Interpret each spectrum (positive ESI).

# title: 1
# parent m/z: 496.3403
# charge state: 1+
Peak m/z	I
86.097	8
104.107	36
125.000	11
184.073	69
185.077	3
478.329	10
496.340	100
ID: LPC 16:0, C24H50NO7P, [M+H]+; lysophosphatidylcholine by its class-specific fragments. Eluted at 290 s.
Assigned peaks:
  496.340 = precursor
  478.329 = C24H49NO6P+
  184.073 = C5H15NO4P+
  125.000 = C2H6O4P+
  104.107 = C5H14NO+
  86.097 = C5H12N+

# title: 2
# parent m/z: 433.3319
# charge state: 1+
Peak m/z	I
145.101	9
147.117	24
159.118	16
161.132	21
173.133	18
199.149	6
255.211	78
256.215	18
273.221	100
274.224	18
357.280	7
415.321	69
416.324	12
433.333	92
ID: The ion is C27H45O4+. (p = 1.00). Eluted at 303 s.
Assigned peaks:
  433.333 = precursor
  415.321 = C27H43O3+
  357.280 = C24H37O2+
  273.221 = C19H29O+
  255.211 = C19H27+
  199.149 = C15H19+
  173.133 = C13H17+
  161.132 = C12H17+
  147.117 = C11H15+
  145.101 = C11H13+

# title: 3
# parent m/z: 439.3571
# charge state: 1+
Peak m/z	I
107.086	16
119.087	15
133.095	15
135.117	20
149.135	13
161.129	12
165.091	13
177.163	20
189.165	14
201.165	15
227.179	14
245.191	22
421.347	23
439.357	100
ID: The ion is C30H47O2+. (p = 1.00). Eluted at 307 s.
Assigned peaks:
  439.357 = precursor
  421.347 = C30H45O+
  245.191 = C17H25O+
  227.179 = C17H23+
  201.165 = C15H21+
  177.163 = C13H21+
  165.091 = C10H13O2+
  135.117 = C10H15+
  107.086 = C8H11+

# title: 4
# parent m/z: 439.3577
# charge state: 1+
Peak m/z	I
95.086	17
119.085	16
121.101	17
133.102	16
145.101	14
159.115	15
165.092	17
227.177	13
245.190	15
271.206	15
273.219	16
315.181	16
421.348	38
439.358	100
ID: The ion is C30H47O2+. (p = 0.97). Eluted at 308 s.
Assigned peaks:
  439.358 = precursor
  421.348 = C30H45O+
  271.206 = C19H27O+
  245.190 = C17H25O+
  145.101 = C11H13+
  133.102 = C10H13+
  121.101 = C9H13+
  119.085 = C9H11+
  95.086 = C7H11+

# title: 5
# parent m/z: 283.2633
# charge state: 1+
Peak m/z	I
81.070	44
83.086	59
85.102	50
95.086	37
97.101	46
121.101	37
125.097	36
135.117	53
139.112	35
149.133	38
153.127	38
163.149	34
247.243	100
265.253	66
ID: The ion is C18H35O2+. (p = 1.00). Eluted at 316 s.
Assigned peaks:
  265.253 = C18H33O+
  247.243 = C18H31+
  153.127 = C10H17O+
  149.133 = C11H17+
  139.112 = C9H15O+
  135.117 = C10H15+
  125.097 = C8H13O+
  121.101 = C9H13+
  97.101 = C7H13+
  95.086 = C7H11+
  85.102 = C6H13+
  83.086 = C6H11+
  81.070 = C6H9+

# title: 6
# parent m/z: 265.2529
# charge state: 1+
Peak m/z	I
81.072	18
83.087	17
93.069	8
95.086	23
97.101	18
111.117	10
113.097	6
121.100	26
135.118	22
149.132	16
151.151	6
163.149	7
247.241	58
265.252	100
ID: The ion is C18H33O+. Class: Fatty Acyls. May be an in-source fragment. (p = 1.00). Eluted at 316 s.
Assigned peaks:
  265.252 = precursor
  247.241 = C18H31+
  163.149 = C12H19+
  149.132 = C11H17+
  135.118 = C10H15+
  121.100 = C9H13+
  113.097 = C7H13O+
  111.117 = C8H15+
  97.101 = C7H13+
  95.086 = C7H11+

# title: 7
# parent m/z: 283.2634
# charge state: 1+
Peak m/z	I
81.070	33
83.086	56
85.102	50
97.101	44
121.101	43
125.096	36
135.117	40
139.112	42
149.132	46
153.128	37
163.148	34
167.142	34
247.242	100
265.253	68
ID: The ion is C18H35O2+. (p = 1.00). Eluted at 317 s.
Assigned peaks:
  265.253 = C18H33O+
  247.242 = C18H31+
  167.142 = C11H19O+
  153.128 = C10H17O+
  149.132 = C11H17+
  139.112 = C9H15O+
  135.117 = C10H15+
  125.096 = C8H13O+
  121.101 = C9H13+
  97.101 = C7H13+
  85.102 = C6H13+
  83.086 = C6H11+
  81.070 = C6H9+

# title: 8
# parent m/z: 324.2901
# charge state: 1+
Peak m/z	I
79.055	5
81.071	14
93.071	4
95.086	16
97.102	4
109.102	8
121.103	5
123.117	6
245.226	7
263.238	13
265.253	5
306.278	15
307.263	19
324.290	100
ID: The ion is C20H38NO2+. (p = 1.00). Eluted at 319 s.
Assigned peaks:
  324.290 = precursor
  307.263 = C20H35O2+
  265.253 = C18H33O+
  245.226 = C18H29+
  123.117 = C9H15+
  109.102 = C8H13+
  97.102 = C7H13+
  95.086 = C7H11+
  81.071 = C6H9+

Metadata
Organism or sample type: Homo sapiens
Instrument: maXis
Study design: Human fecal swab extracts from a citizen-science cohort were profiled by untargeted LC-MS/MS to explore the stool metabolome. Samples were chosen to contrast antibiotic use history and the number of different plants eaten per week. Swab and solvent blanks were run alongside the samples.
Material: feces (swab extract)
Extract: 90% ethanol
Data set: AMG 500 09202016
MassIVE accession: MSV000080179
